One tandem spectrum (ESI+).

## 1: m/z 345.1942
strong (>30%): 345.1947 [C23H25N2O+ (precursor)] 91.0538 [C7H7+]
medium (5-30%): 181.1003 [C14H13+] 166.0770 120.0802 [C8H10N+]
weak (<5%): 253.1321 [C16H17N2O+ (C7H8 lost)] 177.1014
Best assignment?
Likely formula C23H24N2O ([M+H]+, ion C23H25N2O+). Observed at 8.4 min.

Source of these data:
Source given for the study: environmental samples
Acquired on: Q Exactive
Study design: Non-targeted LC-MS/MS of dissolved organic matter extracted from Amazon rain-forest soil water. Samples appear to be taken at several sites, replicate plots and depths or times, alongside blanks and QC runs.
Sample: material: soil dissolved organic matter; extract: solid phase extraction (PPL), methanol; setting: Amazon rain-forest soil; method: C18 reverse phase, positive mode, Q Exactive
Title: Soil DOM
